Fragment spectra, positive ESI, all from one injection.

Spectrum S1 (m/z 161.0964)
strong (>30%): 133.065 [C9H9O+ (loss of C2H4)] 161.096 [precursor]
medium (5-30%): 105.070 [C8H9+ (loss of C3H4O)] 111.044 115.076 119.086 [C9H11+ (loss of C2H2O)] 129.055
weak (<5%): 83.049 91.054 97.065 101.060 118.041 128.062 133.101 143.070 143.086
Annotation: Composition C11H13O+; not identified further. (p = 1.00). Observed at 339 s.

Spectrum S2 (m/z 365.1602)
strong (>30%): 99.044 [C5H7O2+] 157.101 [C12H13+] 171.117 [C13H15+ (loss of C6H10O7)] 199.112 [C14H15O+ (loss of C5H10O6)] 213.127 [C15H17O+ (loss of C4H8O6)] 217.123 [C14H17O2+ (loss of C5H8O5)] 227.107 [C15H15O2+ (loss of C4H10O5)] 241.122 [C16H17O2+ (loss of C3H8O5)] 245.117 [C15H17O3+ (loss of C4H8O4)] 255.138 [C17H19O2+ (loss of C2H6O5)] 259.134 [C16H19O3+ (loss of C3H6O4)] 269.117 [C17H17O3+ (loss of C2H8O4)] 273.113 [C16H17O4+ (loss of C3H8O3)] 273.149 [C17H21O3+ (loss of C2H4O4)] 283.133 [C18H19O3+ (loss of CH6O4)] 287.128 [C17H19O4+ (loss of C2H6O3)] 301.144 [C18H21O4+ (loss of CH2O2 + H2O)] 305.140 319.155 [C18H23O5+ (loss of CH2O2)] 329.139 [C19H21O5+ (loss of 2 H2O)] 347.150 [C19H23O6+ (loss of H2O)] 347.186 365.159 [precursor]
medium (5-30%): 185.097 [C13H13O+ (loss of C6H12O6)] 187.112 [C13H15O+ (loss of C6H10O6)] 215.107 [C14H15O2+ (loss of C5H10O5)] 229.122 [C15H17O2+ (loss of C4H8O5)] 333.139
Annotation: C19H25O7+; most likely C19H24O7 as [M+H]+. No structure assigned. (p = 0.94). Observed at 341 s.

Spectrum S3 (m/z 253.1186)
strong (>30%): 161.071 [C9H9N2O+ (loss of C3H8O3)] 253.119 [precursor]
medium (5-30%): 107.086 [C8H11+ (loss of C4H6N2O4)] 175.075 [C11H11O2+ (loss of CH6N2O2)] 189.066 [C10H9N2O2+ (loss of C2H8O2)] 193.100 194.105 [C10H14N2O2+•] 221.093 235.133
weak (<5%): 105.070 [C8H9+ (loss of C4H8N2O4)] 119.086 [C9H11+ (loss of C3H6N2O4)] 121.101 [C9H13+ (loss of C3H4N2O4)] 123.081 [C8H11O+ (loss of C4H6N2O3)] 133.076 [C8H9N2+ (loss of C4H8O4)] 133.101 [C10H13+ (loss of C2H4N2O4)] 147.080 [C10H11O+ (loss of C2H6N2O3)] 147.117 [C11H15+ (loss of CH2N2O4)] 151.076 [C9H11O2+ (loss of C3H6N2O2)] 153.091 [C9H13O2+ (loss of C3H4N2O2)] 161.097 [C11H13O+ (loss of CH4N2O3)] 165.091 [C10H13O2+ (loss of C2H4N2O2)] 175.112 179.107 [C11H15O2+ (loss of CH2N2O2)] 189.128 193.085 193.123 207.102 207.138
Annotation: C12H17N2O4+; most likely C12H16N2O4 as [M+H]+. No structure assigned. (p = 0.95). Observed at 342 s.
Possible structures for C12H16N2O4 [M+H]+ (probability): methyl 3-[5-(3-methoxy-3-oxopropyl)pyrazin-2-yl]propanoate, COC(=O)CCc1cnc(CCC(=O)OC)cn1: 0.11 | something else: 0.89

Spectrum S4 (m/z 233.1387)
strong (>30%): 111.044 [C6H7O2+ (loss of C5H14O3)] 115.075 [C6H11O2+ (loss of C5H10O3)] 129.055 [C6H9O3+ (loss of C5H12O2)] 143.070 [C7H11O3+ (loss of C4H10O2)] 161.081 [C7H13O4+ (loss of C4H8O)]
medium (5-30%): 83.049 [C5H7O+ (loss of C6H14O4)] 97.065 [C6H9O+ (loss of C5H12O4)] 101.060 [C5H9O2+ (loss of C6H12O3)]
weak (<5%): 95.086 105.070 117.091 119.086 123.081 127.075 131.086 137.096 145.101 147.065 151.076 159.117 165.092 173.096 187.076 187.111 201.093 215.070 215.105 218.006
Annotation: C11H21O5+; most likely C11H20O5 as [M+H]+. No structure assigned. (p = 0.98). Observed at 343 s.
Possible structures for C11H20O5 [M+H]+ (probability): 6-O-(4-hydroxybutyl) 1-O-methyl hexanedioate, COC(=O)CCCCC(=O)OCCCCO: 0.15 | 7-(4-hydroxybutoxy)-7-oxoheptanoic acid, O=C(O)CCCCCC(=O)OCCCCO: 0.09 | 7-(3-hydroxybutoxy)-7-oxoheptanoic acid, CC(O)CCOC(=O)CCCCCC(=O)O: 0.04 | something else: 0.72

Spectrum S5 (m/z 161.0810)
strong (>30%): 111.044 [C6H7O2+ (loss of CH6O2)] 115.075 [C6H11O2+ (loss of CH2O2)] 129.055 [C6H9O3+ (loss of CH4O)]
medium (5-30%): 83.049 [C5H7O+ (loss of C2H6O3)] 97.065 [C6H9O+ (loss of CH2O2 + H2O)] 101.060 [C5H9O2+ (loss of C2H4O2)] 105.070 119.086 123.044 133.065 133.101 143.070 [C7H11O3+ (loss of H2O)] 143.086 161.081 [precursor]
weak (<5%): 79.055 81.034 81.070 83.086 91.054 95.049 105.033 117.070 124.052 128.061 131.085 138.034 143.027 146.072
Annotation: Composition C7H13O4+; not identified further. (p = 1.00) May be an in-source fragment of S4. Observed at 344 s.

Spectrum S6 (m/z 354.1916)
strong (>30%): 88.039 [C3H6NO2+] 95.086 [C7H11+] 248.092 294.170 [C16H24NO4+ (loss of C2H4O2)] 354.192 [precursor]
medium (5-30%): 80.050 [C5H6N+] 89.060 [C4H9O2+] 119.086 [C9H11+] 133.086 [C6H13O3+] 140.071 [C7H10NO2+] 155.107 [C9H15O2+ (loss of C9H13NO4)] 157.101 [C12H13+ (loss of C6H15NO6)] 161.096 [C11H13O+ (loss of C7H15NO5)] 166.086 [C9H12NO2+ (loss of C9H16O4)] 175.112 [C12H15O+ (loss of C6H13NO5)] 202.123 [C13H16NO+ (loss of C5H12O5)] 203.107 [C13H15O2+ (loss of C5H13NO4)] 205.123 [C13H17O2+ (loss of C5H11NO4)] 220.097 [C12H14NO3+ (loss of C6H14O3)] 230.118 234.149 [C14H20NO2+ (loss of C4H8O4)] 262.144 [C15H20NO3+ (loss of C3H8O3)] 280.118 [C14H18NO5+ (loss of C4H10O)] 301.144 [C18H21O4+ (loss of 2 H2O + NH3)] 319.154 [C18H23O5+ (loss of H2O + NH3)] 322.129 322.165 [C17H24NO5+ (loss of CH4O)] 337.165 [C18H25O6+ (loss of NH3)]
Annotation: C18H28NO6+; most likely C18H27NO6 as [M+H]+. No structure assigned. (p = 0.93). Observed at 344 s.
Possible structures for C18H27NO6 [M+H]+ (probability): COC(=O)CC1C(C(C)=CC=CC(C)C(=O)OC)CNC1C(=O)OC (in silico): 0.14 | something else: 0.86

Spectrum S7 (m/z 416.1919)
strong (>30%): 215.107 [C14H15O2+] 243.103 257.118 [C16H17O3+ (loss of C3H13NO6)] 261.112 275.128 [C16H19O4+ (loss of C3H11NO5)] 289.107 [C16H17O5+ (loss of C3H13NO4)] 293.139 [C16H21O5+ (loss of C3H9NO4)] 303.123 [C17H19O5+ (loss of C2H11NO4)] 307.118 [C16H19O6+ (loss of C3H11NO3)] 317.138 [C18H21O5+ (loss of CH9NO4)] 321.133 [C17H21O6+ (loss of C2H9NO3)] 331.118 [C18H19O6+ (loss of CH11NO3)] 335.149 [C18H23O6+ (loss of CH7NO3)] 339.144 [C17H23O7+ (loss of C2H7NO2)] 349.128 [C18H21O7+ (loss of CH9NO2)] 353.160 [C18H25O7+ (loss of CH5NO2)] 363.144 [C19H23O7+ (loss of 2 H2O + NH3)] 367.140 [C18H23O8+ (loss of CH7NO)] 381.154 [C19H25O8+ (loss of H2O + NH3)] 399.167
medium (5-30%): 217.123 [C14H17O2+ (loss of C5H13NO7)] 219.102 [C13H15O3+ (loss of C6H15NO6)] 229.122 233.118 [C14H17O3+ (loss of C5H13NO6)] 271.097 [C16H15O4+ (loss of C3H15NO5)] 285.113 [C17H17O4+ (loss of C2H13NO5)] 289.144 [C17H21O4+ (loss of C2H9NO5)] 363.181
Annotation: C19H30NO9+; most likely C19H26O9 as [M+NH4]+. No structure assigned. (p = 0.97). Observed at 346 s.

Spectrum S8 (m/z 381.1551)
strong (>30%): 215.107 [C14H15O2+ (loss of C5H10O6)] 229.122 [C15H17O2+ (loss of C4H8O6)] 257.118 [C16H17O3+ (loss of C3H8O5)] 271.133 [C17H19O3+ (loss of C2H6O5)] 285.112 [C17H17O4+ (loss of C2H8O4)] 303.123 [C17H19O5+ (loss of C2H6O3)] 317.139 [C18H21O5+ (loss of CH2O2 + H2O)] 335.149 [C18H23O6+ (loss of CH2O2)] 345.134 [C19H21O6+ (loss of 2 H2O)] 363.140 381.154 [precursor]
medium (5-30%): 145.101 [C11H13+] 171.117 [C13H15+] 173.096 [C12H13O+] 199.111 [C14H15O+ (loss of C5H10O7)] 211.112 [C15H15O+ (loss of C4H10O7)] 239.108 243.102 [C15H15O3+ (loss of C4H10O5)] 243.139 [C16H19O2+ (loss of C3H6O6)] 275.128 [C16H19O4+ (loss of C3H6O4)] 289.144 [C17H21O4+ (loss of C2H4O4)] 299.128 [C18H19O4+ (loss of CH6O4)] 317.175 321.135 331.118 [C18H19O6+ (loss of CH6O2)] 345.171 349.129 [C18H21O7+ (loss of CH4O)] 363.187
Annotation: C19H25O8+; most likely C19H24O8 as [M+H]+. No structure assigned. (p = 0.92). Observed at 347 s.

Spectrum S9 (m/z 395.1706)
strong (>30%): 157.101 [C12H13+] 187.112 [C13H15O+] 189.092 [C12H13O2+] 215.107 [C14H15O2+ (loss of C6H12O6)] 229.123 [C15H17O2+ (loss of C5H10O6)] 239.108 243.138 [C16H19O2+ (loss of C4H8O6)] 253.123 [C17H17O2+ (loss of C3H10O6)] 257.118 [C16H17O3+ (loss of C4H10O5)] 271.133 [C17H19O3+ (loss of C3H8O5)] 275.128 [C16H19O4+ (loss of C4H8O4)] 285.149 [C18H21O3+ (loss of C2H6O5)] 289.144 [C17H21O4+ (loss of C3H6O4)] 299.128 [C18H19O4+ (loss of C2H8O4)] 313.144 [C19H21O4+ (loss of CH6O4)] 317.139 [C18H21O5+ (loss of C2H6O3)] 331.154 [C19H23O5+ (loss of CH2O2 + H2O)] 335.151 345.135 349.165 [C19H25O6+ (loss of CH2O2)] 359.150 [C20H23O6+ (loss of 2 H2O)] 363.149 377.159 [C20H25O7+ (loss of H2O)] 395.171 [precursor]
medium (5-30%): 109.065 [C7H9O+] 211.112 [C15H15O+ (loss of C5H12O7)] 225.128 [C16H17O+ (loss of C4H10O7)] 243.102 [C15H15O3+ (loss of C5H12O5)]
Annotation: Composition C20H27O8+; not identified further. (p = 1.00). Observed at 347 s.

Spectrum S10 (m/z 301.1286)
strong (>30%): 167.034 [C8H7O4+ (loss of C6H14O3)] 205.086 [C12H13O3+ (loss of C2H8O4)] 223.096 [C12H15O4+ (loss of C2H6O3)] 233.081 [C13H13O4+ (loss of CH8O3)] 251.092 [C13H15O5+ (loss of CH6O2)]
medium (5-30%): 93.070 [C7H9+] 109.065 [C7H9O+ (loss of C7H12O6)] 119.086 [C9H11+ (loss of C5H10O7)] 121.101 [C9H13+ (loss of C5H8O7)] 123.080 [C8H11O+ (loss of C6H10O6)] 135.081 [C9H11O+ (loss of C5H10O6)] 149.096 [C10H13O+ (loss of C4H8O6)] 151.039 [C8H7O3+ (loss of C6H14O4)] 163.075 [C10H11O2+ (loss of C4H10O5)] 177.091 [C11H13O2+ (loss of C3H8O5)] 179.107 [C11H15O2+ (loss of C3H6O5)] 181.086 [C10H13O3+ (loss of C4H8O4)] 191.070 [C11H11O3+ (loss of C3H10O4)] 195.101 [C11H15O3+ (loss of C3H6O4)] 195.117 207.102 [C12H15O3+ (loss of C2H6O4)]
weak (<5%): 95.049 [C6H7O+] 107.085 [C8H11+ (loss of C6H10O7)] 137.096 [C9H13O+ (loss of C5H8O6)] 161.096 [C11H13O+ (loss of C3H8O6)] 167.070 [C9H11O3+ (loss of C5H10O4)] 209.079 269.099
Annotation: C14H21O7+; most likely C14H20O7 as [M+H]+. No structure assigned. (p = 0.95). Observed at 349 s.

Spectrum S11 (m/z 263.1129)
strong (>30%): 157.050 [C7H9O4+ (loss of C4H10O3)]
medium (5-30%): 105.018 [C3H5O4+ (loss of C8H14O3)] 129.018 [C5H5O4+ (loss of C6H14O3)] 133.050 [C5H9O4+ (loss of C6H10O3)] 143.034 [C6H7O4+ (loss of C5H12O3)]
weak (<5%): 101.023 [C4H5O3+ (loss of C7H14O4)] 111.008 115.039 119.034 139.003 157.015 189.076 203.091 203.107 217.123 245.121
Annotation: C11H19O7+; most likely C11H18O7 as [M+H]+. No structure assigned. (p = 1.00). Observed at 350 s.

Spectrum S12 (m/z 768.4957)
strong (>30%): 89.060 [C4H9O2+] 133.086 [C6H13O3+]
medium (5-30%): 81.070 [C6H9+] 87.044 [C4H7O2+] 99.081 [C6H11O+] 143.107 [C8H15O2+] 177.112 [C8H17O4+] 187.133 [C10H19O3+]
weak (<5%): 79.055 83.085 99.044 103.076 107.070 113.096 117.091 131.070 [C6H11O3+] 151.096 161.117 175.096 195.122 221.138 231.159 239.148 283.177 327.201 447.350 469.300 751.467
Annotation: C34H74NO17+; most likely C34H70O17 as [M+NH4]+. No structure assigned. (p = 0.92). Observed at 350 s.
Possible structures for C34H70O17 [M+NH4]+ (probability): CCC(CO)(COCCOCCOCCOCCOCCOCCOCCO)COCCOCCOCCOCCOCCOCCOCCO (in silico): 0.07 | CCC(COCCOCCOCCOCCO)(COCCOCCOCCOCCOCCO)COCCOCCOCCOCCOCCO (in silico): 0.04 | something else: 0.89

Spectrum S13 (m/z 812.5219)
strong (>30%): 89.060 [C4H9O2+] 133.086 [C6H13O3+]
medium (5-30%): 81.070 [C6H9+] 87.044 [C4H7O2+] 99.081 [C6H11O+] 131.070 [C6H11O3+] 143.107 [C8H15O2+] 177.112 [C8H17O4+] 187.134 [C10H19O3+]
weak (<5%): 83.085 85.065 107.070 107.085 113.060 113.096 168.816 175.097 221.139 231.159 246.750 327.201 335.741 360.674 387.698 390.311 517.128 537.131 600.265
Annotation: C36H78NO18+; most likely C36H74O18 as [M+NH4]+. No structure assigned. (p = 0.91). Observed at 356 s.
Possible structures for C36H74O18 [M+NH4]+ (probability): CCC(COCCOCCOCCOCCOCCO)(COCCOCCOCCOCCOCCO)COCCOCCOCCOCCOCCO: 0.30 | CCC(COCCOCCOCCOCCO)(COCCOCCOCCOCCO)COCCOCCOCCOCCOCCOCCOCCO (in silico): 0.05 | CCC(CO)(COCCOCCOCCOCCOCCOCCOCCO)COCCOCCOCCOCCOCCOCCOCCOCCO (in silico): 0.04 | something else: 0.61

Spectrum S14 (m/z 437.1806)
strong (>30%): 89.060 [C4H9O2+] 133.086 [C6H13O3+]
medium (5-30%): 81.070 [C6H9+] 87.044 [C4H7O2+] 99.081 [C6H11O+] 109.065 [C7H9O+] 145.101 [C11H13+] 173.096 [C12H13O+] 177.112 [C8H17O4+] 239.108 253.123 [C17H17O2+ (loss of C5H12O7)] 257.118 267.139 [C18H19O2+ (loss of C4H10O7)] 281.117 285.113 [C17H17O4+ (loss of C5H12O5)] 295.133 [C19H19O3+ (loss of C3H10O6)] 299.129 313.144 [C19H21O4+ (loss of C3H8O5)] 327.123 [C19H19O5+ (loss of C3H10O4)] 327.160 [C20H23O4+ (loss of C2H6O5)] 331.155 [C19H23O5+ (loss of C3H6O4)] 341.140 355.154 [C21H23O5+ (loss of CH6O4)] 359.150 [C20H23O6+ (loss of C2H6O3)] 373.168 401.156 405.160 419.168
Annotation: C22H29O9+; most likely C22H28O9 as [M+H]+. No structure assigned. (p = 0.91). Observed at 357 s.
Possible structures for C22H28O9 [M+H]+ (probability): holocanthone, CC(=O)OC1C(=O)OC2CC3C(C)=CC(=O)C(O)C3(C)C3C4(O)OCC23C1C(C)C4O: 0.19 | COC1C(=O)OC2OC34C(=O)OC5CC(C(C)(C)C)C21C53CC1OC(=O)C(C)C14OC: 0.03 | something else: 0.78

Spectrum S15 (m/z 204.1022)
strong (>30%): 91.054 [C7H7+ (loss of C5H7NO2)] 204.102 [precursor]
medium (5-30%): 113.047 121.065 [C8H9O+ (loss of C4H5NO)] 129.070 [C10H9+ (loss of C2H5NO2)] 144.081 [C10H10N+ (loss of C2H4O2)] 159.081 [C11H11O+ (loss of CH3NO)] 172.076 [C11H10NO+ (loss of CH4O)] 176.107 [C11H14NO+ (loss of CO)] 187.075 [C12H11O2+ (loss of NH3)]
weak (<5%): 86.097 87.100 94.029 98.024 [C4H4NO2+ (loss of C8H10)] 98.060 112.039 [C5H6NO2+ (loss of C7H8)] 117.070 [C9H9+ (loss of C3H5NO2)] 126.055 [C6H8NO2+ (loss of C6H6)] 128.107 129.110 130.112 144.057 [C10H8O+•] 145.065 [C10H9O+ (loss of C2H5NO)] 154.065 [C11H8N+ (loss of CH6O2)] 155.049 [C11H7O+ (loss of CH7NO)] 163.076 172.123 186.091 [C12H12NO+ (loss of H2O)]
Annotation: Composition C12H14NO2+; not identified further. (p = 1.00). Observed at 359 s.

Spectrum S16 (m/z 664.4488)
strong (>30%): 89.060 [C4H9O2+] 117.055 [C5H9O3+] 133.086 [C6H13O3+]
medium (5-30%): 87.044 [C4H7O2+] 101.060 [C5H9O2+] 103.076 [C5H11O2+] 147.102 [C7H15O3+] 161.081 [C7H13O4+] 177.112 [C8H17O4+] 191.128 [C9H19O4+]
weak (<5%): 83.085 85.065 87.081 107.071 117.091 125.061 129.091 131.070 131.106 145.086 171.102 173.117 175.096 189.113 205.143 221.138 293.197 447.347
Annotation: C30H66NO14+; most likely C30H62O14 as [M+NH4]+. No structure assigned. (p = 0.97). Observed at 361 s.

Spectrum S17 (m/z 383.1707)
strong (>30%): 133.101 [C10H13+] 135.081 [C9H11O+] 173.096 [C12H13O+] 175.112 [C12H15O+] 199.112 [C14H15O+ (loss of C5H12O7)] 203.106 [C13H15O2+ (loss of C6H12O6)] 213.127 [C15H17O+ (loss of C4H10O7)] 217.122 [C14H17O2+ (loss of C5H10O6)] 227.107 231.102 [C14H15O3+ (loss of C5H12O5)] 231.138 [C15H19O2+ (loss of C4H8O6)] 241.123 [C16H17O2+ (loss of C3H10O6)] 245.117 [C15H17O3+ (loss of C4H10O5)] 259.097 259.133 [C16H19O3+ (loss of C3H8O5)] 273.113 [C16H17O4+ (loss of C3H10O4)] 273.147 287.128 [C17H19O4+ (loss of C2H8O4)] 291.124 [C16H19O5+ (loss of C3H8O3)] 301.143 [C18H21O4+ (loss of CH6O4)] 305.139 [C17H21O5+ (loss of C2H6O3)] 319.154 [C18H23O5+ (loss of CH2O2 + H2O)] 333.134 [C18H21O6+ (loss of CH6O2)] 347.149 [C19H23O6+ (loss of 2 H2O)] 351.144 [C18H23O7+ (loss of CH4O)] 365.158 366.161 383.169 [precursor]
Annotation: Composition C19H27O8+; not identified further. (p = 1.00). Observed at 364 s.

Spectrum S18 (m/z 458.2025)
strong (>30%): 87.044 [C4H7O2+] 89.060 [C4H9O2+] 127.076 [C7H11O2+] 133.086 [C6H13O3+] 299.128 [C18H19O4+ (loss of C3H13NO6)] 345.133 [C19H21O6+ (loss of C2H11NO4)] 363.144 [C19H23O7+ (loss of C2H9NO3)] 377.162 391.137 [C20H23O8+ (loss of CH9NO2)] 405.148 409.149 [C20H25O9+ (loss of CH7NO)] 423.162
medium (5-30%): 189.091 [C12H13O2+] 257.118 271.131 285.112 303.123 313.107 [C18H17O5+ (loss of C3H15NO5)] 317.138 [C18H21O5+ (loss of C3H11NO5)] 327.122 [C19H19O5+ (loss of C2H13NO5)] 331.117 [C18H19O6+ (loss of C3H13NO4)] 331.154 [C19H23O5+ (loss of C2H9NO5)] 345.171 [C20H25O5+ (loss of CH7NO5)] 349.129 [C18H21O7+ (loss of C3H11NO3)] 359.150 [C20H23O6+ (loss of CH9NO4)] 373.126 381.154 [C19H25O8+ (loss of C2H7NO2)] 395.171 [C20H27O8+ (loss of CH5NO2)]
Annotation: C21H32NO10+; most likely C21H28O10 as [M+NH4]+. No structure assigned. (p = 0.95). Observed at 365 s.

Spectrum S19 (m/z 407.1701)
strong (>30%): 407.169 [precursor]
medium (5-30%): 89.060 [C4H9O2+] 99.044 [C5H7O2+] 105.070 [C8H9+] 109.065 [C7H9O+] 173.096 [C12H13O+] 183.116 [C14H15+] 213.127 [C15H17O+ (loss of C6H10O7)] 215.107 [C14H15O2+ (loss of C7H12O6)] 225.128 [C16H17O+ (loss of C5H10O7)] 227.107 [C15H15O2+ (loss of C6H12O6)] 241.123 [C16H17O2+ (loss of C5H10O6)] 255.139 265.123 [C18H17O2+ (loss of C3H10O6)] 269.117 [C17H17O3+ (loss of C4H10O5)] 283.133 [C18H19O3+ (loss of C3H8O5)] 287.128 [C17H19O4+ (loss of C4H8O4)] 297.149 [C19H21O3+ (loss of C2H6O5)] 301.144 [C18H21O4+ (loss of C3H6O4)] 311.128 [C19H19O4+ (loss of C2H8O4)] 315.159 [C19H23O4+ (loss of C2H4O4)] 329.139 [C19H21O5+ (loss of C2H6O3)] 343.155 [C20H23O5+ (loss of CH2O2 + H2O)] 357.135 [C20H21O6+ (loss of CH6O2)] 361.166 [C20H25O6+ (loss of CH2O2)] 371.147 375.146 389.158 [C21H25O7+ (loss of H2O)]
Annotation: Composition C21H27O8+; not identified further. (p = 0.95). Observed at 366 s.

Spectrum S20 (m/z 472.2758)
strong (>30%): 101.060 [C5H9O2+] 117.055 [C5H9O3+]
medium (5-30%): 87.044 [C4H7O2+] 161.081 [C7H13O4+]
weak (<5%): 89.060 [C4H9O2+] 133.086 249.132 257.117 271.133 273.209 299.127 313.143 317.138 327.122 331.118 331.155 345.132 359.149 373.165 377.116 377.162 387.145 391.179 405.159 419.171 423.174 437.185 454.294
Annotation: C20H42NO11+; most likely C20H38O11 as [M+NH4]+. No structure assigned. (p = 0.98). Observed at 368 s.

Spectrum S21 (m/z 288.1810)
strong (>30%): 96.081 [C6H10N+ (loss of C8H16O5)] 114.091 [C6H12NO+ (loss of C8H14O4)] 224.128 [C12H18NO3+ (loss of C2H8O2)] 256.154 [C13H22NO4+ (loss of CH4O)]
medium (5-30%): 111.044 [C6H7O2+ (loss of C8H19NO3)] 115.075 [C6H11O2+ (loss of C8H15NO3)] 129.091 [C7H13O2+ (loss of C7H13NO3)] 146.118 [C7H16NO2+ (loss of C7H10O3)] 178.123 [C11H16NO+ (loss of C3H10O4)] 206.118 [C12H16NO2+ (loss of C2H10O3)] 228.160 [C12H22NO3+ (loss of C2H4O2)] 239.092 288.182 [precursor]
weak (<5%): 83.049 97.065 100.076 129.055 143.071 [C7H11O3+ (loss of C7H15NO2)] 165.091 179.070 180.138 [C11H18NO+ (loss of C3H8O4)] 193.086 [C11H13O3+ (loss of C3H13NO2)] 211.097 221.082 221.117 235.133 253.107 253.144
Annotation: Composition C14H26NO5+; not identified further. Likely class: Fatty Acyls. (p = 1.00). Observed at 370 s.

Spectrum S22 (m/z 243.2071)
strong (>30%): 226.180 [C13H24NO2+ (loss of NH3)]
medium (5-30%): 81.070 [C6H9+ (loss of C7H18N2O2)] 95.086 [C7H11+ (loss of C6H16N2O2)] 107.086 [C8H11+ (loss of C5H16N2O2)] 163.148 [C12H19+ (loss of CH8N2O2)] 180.175 [C12H22N+ (loss of CH5NO2)] 197.117 208.170 [C13H22NO+ (loss of H2O + NH3)] 243.210
weak (<5%): 83.086 [C6H11+ (loss of C7H16N2O2)] 93.070 97.065 97.101 105.070 109.101 111.081 119.086 121.101 [C9H13+ (loss of C4H14N2O2)] 123.081 137.096 151.076 165.091 173.133 181.159 183.102 193.086 198.185 [C12H24NO+ (loss of CH3NO)] 211.097
Annotation: C13H27N2O2+; most likely C13H26N2O2 as [M+H]+. No structure assigned. Likely class: Fatty Acyls. (p = 0.87). Observed at 375 s.
Possible structures for C13H26N2O2 [M+H]+ (probability): tridecanediamide, NC(=O)CCCCCCCCCCCC(N)=O: 0.39 | something else: 0.61

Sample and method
Source given for the study: environmental samples
Instrument: Q Exactive
Preparation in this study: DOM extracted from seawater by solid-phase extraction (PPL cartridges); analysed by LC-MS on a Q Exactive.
Sample metadata: setting: coral reef; extract: solid-phase extraction (PPL); method: Q Exactive LC-MS; material: coral reef seawater dissolved organic matter
Title: DOM - Curacao Coral Reef
